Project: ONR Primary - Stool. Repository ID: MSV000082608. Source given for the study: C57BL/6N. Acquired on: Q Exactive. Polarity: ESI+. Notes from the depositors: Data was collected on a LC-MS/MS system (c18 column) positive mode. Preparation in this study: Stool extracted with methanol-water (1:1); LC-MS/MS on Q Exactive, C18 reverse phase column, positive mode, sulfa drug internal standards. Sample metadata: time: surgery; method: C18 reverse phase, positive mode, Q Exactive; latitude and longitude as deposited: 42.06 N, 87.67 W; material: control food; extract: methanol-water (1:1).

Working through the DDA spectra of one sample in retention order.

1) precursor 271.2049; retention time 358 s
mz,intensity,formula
67.0545,4,C5H7+
81.0700,12,C6H9+
95.0855,4,C7H11+
97.0647,6,C6H9O+
107.0855,3,C8H11+
109.1012,5,C8H13+
119.0854,3,C9H11+
121.0648,4,C8H9O+
123.1166,10,C9H15+
149.0960,14,C10H13O+
161.0960,4,C11H13O+
163.1116,10,C11H15O+
187.1117,3,C13H15O+ (loss of C6H12)
271.2052,100,C19H27O+ (precursor)
What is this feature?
Composition C19H27O+; not identified further. (p = 1.00)

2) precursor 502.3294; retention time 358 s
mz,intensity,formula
81.0699,6,C6H9+
86.0965,41,C5H12N+
95.0854,4,C7H11+
124.9998,10,C2H6O4P+
163.0155,7,C5H8O4P+
184.0732,100,C5H15NO4P+
502.3315,26,C26H49NO6P+ (precursor)
Best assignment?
Composition C26H49NO6P+; not identified further. (p = 1.00)

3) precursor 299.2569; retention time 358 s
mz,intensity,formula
57.0703,59,C4H9+
62.0604,25,
67.0545,47,C5H7+
69.0702,48,C5H9+
71.0858,62,C5H11+
81.0700,100,C6H9+
83.0856,52,C6H11+
95.0854,64,C7H11+
97.1011,44,C7H13+
109.1011,34,C8H13+
119.0855,20,C9H11+
121.1010,22,C9H13+
123.1167,21,C9H15+
280.2361,30,
Which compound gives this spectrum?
Composition C18H35O3+; not identified further. Likely class: Fatty Acyls. (p = 1.00)

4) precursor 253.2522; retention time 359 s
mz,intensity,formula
57.0704,83,C4H9+
67.0546,29,C5H7+
69.0702,17,C5H9+
71.0858,100,C5H11+
81.0700,78,C6H9+
83.0856,20,C6H11+
85.1013,22,C6H13+
95.0855,68,C7H11+
97.1012,17,C7H13+
109.1012,33,C8H13+
123.1168,28,C9H15+
141.1273,38,C9H17O+
155.1430,24,C10H19O+ (loss of C7H14)
253.2522,25,C17H33O+ (precursor)
Best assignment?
Composition C17H33O+; not identified further. Likely class: Fatty Acyls. (p = 1.00)

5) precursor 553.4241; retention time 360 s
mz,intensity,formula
67.0545,31,C5H7+
81.0700,41,C6H9+
95.0854,50,C7H11+
107.0855,26,C8H11+
109.1012,28,C8H13+
119.0854,29,C9H11+
131.0855,26,C10H11+
133.1011,29,C10H13+
145.1011,35,C11H13+
157.1012,29,C12H13+
159.1169,30,C12H15+
171.1167,31,C13H15+
185.1324,28,C14H17+
553.4247,100,C36H57O4+ (precursor)
What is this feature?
Tentative composition C36H57O4+. (p = 0.52)

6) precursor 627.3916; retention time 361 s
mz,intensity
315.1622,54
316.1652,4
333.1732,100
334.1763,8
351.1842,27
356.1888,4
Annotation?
Not annotated.

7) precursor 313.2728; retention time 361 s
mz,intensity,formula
57.0340,12,C3H5O+
57.0703,45,C4H9+
67.0545,11,C5H7+
69.0702,12,C5H9+
71.0858,35,C5H11+
81.0700,18,C6H9+
83.0856,11,C6H11+
85.1012,40,C6H13+
95.0855,31,C7H11+
97.1011,8,C7H13+
109.1012,11,C8H13+
113.0960,23,C7H13O+
121.1011,11,C9H13+
313.2730,100,C19H37O3+ (precursor)
What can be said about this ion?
Composition C19H37O3+; not identified further. Likely class: Glycerolipids. (p = 1.00)

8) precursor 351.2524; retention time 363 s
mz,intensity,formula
67.0545,47,C5H7+
71.0858,80,C5H11+
79.0543,40,C6H7+
81.0700,67,C6H9+
93.0698,67,C7H9+
95.0855,51,C7H11+
99.0804,56,C6H11O+
107.0855,50,C8H11+
121.1011,45,C9H13+
135.1167,55,C10H15+
161.1324,35,C12H17+
179.1429,100,C12H19O+
277.2157,45,C18H29O2+ (loss of C3H6O2)
351.2531,43,C21H35O4+ (precursor)
What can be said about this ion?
Composition C21H35O4+; not identified further. (p = 1.00)

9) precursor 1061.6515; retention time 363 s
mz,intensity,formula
86.0965,14,C5H12N+
104.1069,100,C5H14NO+
146.9816,12,C2H5NaO4P+
483.2478,23,
542.3211,15,
Best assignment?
Composition C52H100N2NaO14P2+; not identified further. Likely class: Glycerophospholipids. (p = 0.91)

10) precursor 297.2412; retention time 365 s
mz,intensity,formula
57.0703,41,C4H9+
67.0545,62,C5H7+
69.0702,43,C5H9+
71.0858,38,C5H11+
81.0700,99,C6H9+
83.0856,42,C6H11+
93.0699,43,C7H9+
95.0854,100,C7H11+
107.0855,44,C8H11+
109.1011,59,C8H13+
121.1011,63,C9H13+
123.1167,32,C9H15+
261.2209,39,C18H29O+ (loss of 2 H2O)
279.2318,82,C18H31O2+ (loss of H2O)
What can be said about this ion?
Composition C18H33O3+; not identified further. (p = 1.00)

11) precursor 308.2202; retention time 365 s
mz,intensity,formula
67.0545,10,C5H7+
71.0858,19,C5H11+
79.0543,10,C6H7+
80.0496,7,C5H6N+
81.0699,13,C6H9+
93.0697,7,C7H9+
97.1011,7,C7H13+
99.0803,16,C6H11O+
107.0854,10,C8H11+
125.0960,8,C8H13O+
164.1069,21,C10H14NO+
192.1381,100,C12H18NO+
290.2109,29,C18H28NO2+ (loss of H2O)
308.2202,8,C18H30NO3+ (precursor)
Annotation?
Ion C18H30NO3+, likely [M+H]+ of C18H29NO3; structure open. (p = 0.92)

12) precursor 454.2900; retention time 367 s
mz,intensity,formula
57.0703,16,C4H9+
67.0545,10,C5H7+
71.0858,22,C5H11+
81.0699,13,C6H9+
83.0856,12,C6H11+
93.0697,9,C7H9+
95.0851,20,C7H11+
99.0801,5,C6H11O+
107.0855,13,C8H11+
109.1011,15,C8H13+
135.1164,5,C10H15+
147.1171,5,C11H15+
313.2729,100,C19H37O3+
314.2772,5,
What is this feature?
LPE 16:0, C21H44NO7P, [M+H]+; lysophosphatidylethanolamine by its class-specific fragments.
